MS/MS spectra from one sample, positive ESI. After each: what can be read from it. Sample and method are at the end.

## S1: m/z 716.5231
81.070 24 C6H9+
83.086 4
85.101 3
93.070 5 C7H9+
95.085 18 C7H11+
97.101 4
107.085 2
109.101 13 C8H13+
121.101 4 C9H13+
123.117 4 C9H15+
190.897 2
239.237 4
262.245 2
347.800 2
361.434 2
480.381 2
575.504 100 C37H67O4+ (loss of C2H8NO4P)
600.447 2
601.512 4
606.333 2
-> Fragments are those of a phosphatidylethanolamine. Mass fits PE 34:2, C39H74NO8P, as [M+H]+. Eluted at 412 s.

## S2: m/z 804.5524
79.055 3
81.070 14 C6H9+
86.097 42 C5H12N+
93.070 3
95.085 10 C7H11+
107.086 3
109.101 4
121.101 3
123.117 4 C9H15+
146.982 100 C2H5NaO4P+
465.237 5 C23H39NaO6P+
599.506 11 C39H67O4+
621.486 60
745.478 33 C41H71NaO8P+ (loss of C3H9N)
804.553 32 C44H80NNaO8P+ (precursor)
-> Composition C44H80NNaO8P+; not identified further. Likely class: Glycerophospholipids. (p = 1.00). Eluted at 410 s.

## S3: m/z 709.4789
79.048 4
79.090 3
81.070 9 C6H9+
95.086 18 C7H11+
134.982 100 CH5NaO4P+
575.501 23
597.486 93
709.478 34 C38H71NaO8P+ (precursor)
-> C38H71NaO8P+; most likely C38H71O8P as [M+Na]+. No structure assigned. Likely class: Glycerophospholipids. (p = 0.98). Eluted at 407 s.
Structure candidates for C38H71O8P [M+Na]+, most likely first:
CCCCCC=CCC=CCCCCCCCC(=O)OC(COC(=O)CCCCCCCCCCCCCCC)COP(=O)(O)OC 0.30
CCCCCC=CCC=CCCCCCCCC(=O)OCC(COP(=O)(O)OC)OC(=O)CCCCCCCCCCCCCCC (in silico) 0.05
CCCCCCC=CCC=CCCCCCCCC(=O)OC(COC(=O)CCCCCCCCCCCCCC)COP(=O)(O)OC 0.04
CCCCCC=CCC=CCCCCCCCCCC(=O)OC(COC(=O)CCCCCCCCCCCCC)COP(=O)(O)OC 0.03
something else 0.58

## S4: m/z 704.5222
79.054 2
81.070 20 C6H9+
83.086 8 C6H11+
85.101 5 C6H13+
95.086 21 C7H11+
97.101 2
107.086 2
109.101 12 C8H13+
121.102 2
123.117 9 C9H15+
169.026 6 C4H10O5P+
239.237 3
263.237 2
575.504 100 C37H67O4+ (loss of CH8NO4P)
-> Composition C38H75NO8P+; not identified further. Likely class: Glycerophospholipids. (p = 1.00). Eluted at 409 s.

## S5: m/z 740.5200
79.054 4
81.070 21 C6H9+
83.086 4
91.054 4 C7H7+
93.070 10 C7H9+
95.086 22 C7H11+
107.086 3
109.101 6 C8H13+
119.086 3
123.117 4 C9H15+
133.101 6 C10H13+
135.117 5 C10H15+
148.043 3
217.121 3
235.133 6 C14H19O3+
263.128 4
306.279 3
309.132 14
358.898 3
399.347 3
509.678 3
546.630 3
599.503 100 C39H67O4+ (loss of C2H8NO4P)
-> PE 36:4, C41H74NO8P, [M+H]+; phosphatidylethanolamine by its class-specific fragments. Eluted at 411 s.

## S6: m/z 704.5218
79.054 2
81.070 13 C6H9+
83.086 7 C6H11+
85.101 5 C6H13+
93.070 3
95.086 18 C7H11+
97.101 6 C7H13+
107.086 2
109.101 8 C8H13+
123.117 3
169.026 8 C4H10O5P+
263.237 2
575.504 100 C37H67O4+ (loss of CH8NO4P)
-> Composition C38H75NO8P+; not identified further. Likely class: Glycerophospholipids. (p = 1.00). Eluted at 415 s.

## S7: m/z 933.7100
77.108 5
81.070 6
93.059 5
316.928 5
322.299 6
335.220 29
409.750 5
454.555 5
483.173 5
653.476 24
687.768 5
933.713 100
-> Unassigned. Eluted at 406 s.

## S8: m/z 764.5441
81.070 18 C6H9+
83.086 5 C6H11+
95.085 25 C7H11+
98.989 3
109.101 22 C8H13+
119.085 5 C9H11+
173.163 4
347.087 4
467.373 7 C28H51O5+
491.372 7
575.504 100 C37H67O4+ (loss of C3H12NO6P)
703.568 4
-> Fragments are those of a phosphatidylglycerol (or its isomer BMP). Mass fits PG 34:2, C40H75O10P, as [M+NH4]+. Eluted at 408 s.

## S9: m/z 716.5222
81.070 20 C6H9+
83.086 4 C6H11+
85.101 5 C6H13+
91.931 2
93.070 3
95.086 22 C7H11+
97.101 3
105.070 3
109.101 14 C8H13+
123.117 9 C9H15+
126.008 2
214.090 2
230.038 2
318.048 2
575.504 100 C37H67O4+ (loss of C2H8NO4P)
601.507 3
-> [M+H]+ of PE 34:2, C39H74NO8P (rule-based lipid annotation). Only the total of carbons and double bonds is known. Eluted at 406 s.

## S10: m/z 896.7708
79.054 7 C6H7+
81.070 36 C6H9+
83.086 8 C6H11+
91.054 8 C7H7+
93.070 14 C7H9+
95.086 31 C7H11+
97.102 4
105.070 4 C8H9+
107.085 7 C8H11+
109.101 15 C8H13+
119.086 6 C9H11+
121.101 9 C9H13+
123.117 7 C9H15+
133.101 7 C10H13+
135.117 5 C10H15+
137.133 3
147.117 6 C11H15+
149.133 4 C11H17+
161.133 5 C12H17+
163.149 4
245.226 4
263.237 9 C18H31O+
337.273 4 C21H37O3+
447.348 4 C28H47O4+
599.504 100 C39H67O4+
601.520 4
-> [M+NH4]+ of TG 54:6, C57H98O6 (rule-based lipid annotation). Eluted at 410 s.

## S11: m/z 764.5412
81.070 25 C6H9+
85.102 3
95.085 20 C7H11+
109.101 18 C8H13+
123.117 4 C9H15+
164.008 5
273.824 4
311.030 3
311.746 4
575.504 100 C37H67O4+ (loss of C3H12NO6P)
-> Fragments are those of a phosphatidylglycerol (or its isomer BMP). Mass fits PG 34:2, C40H75O10P, as [M+NH4]+. Sum composition; the individual chains are not resolved. Eluted at 408 s.

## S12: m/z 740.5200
79.054 6 C6H7+
81.070 27 C6H9+
83.086 3
93.070 4
95.086 28 C7H11+
101.070 2
107.086 6 C8H11+
109.065 3
109.101 12 C8H13+
118.138 2
120.966 3
121.101 5 C9H13+
123.117 9 C9H15+
135.116 3
149.060 11 C9H9O2+
149.133 3
221.046 3
239.056 21
245.226 3
257.065 3
263.236 4
306.280 5 C20H36NO+
307.066 3
313.750 3
599.503 100 C39H67O4+ (loss of C2H8NO4P)
-> phosphatidylethanolamine; PE 36:4; C41H74NO8P; [M+H]+. Eluted at 415 s.

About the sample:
Species: Zea mays
MS platform: Q-Exactive
Preparation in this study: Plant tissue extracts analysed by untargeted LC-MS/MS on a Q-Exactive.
Time: time point T4
Treatment: uninoculated control
Material: root
Data set: Corn Time Laps II
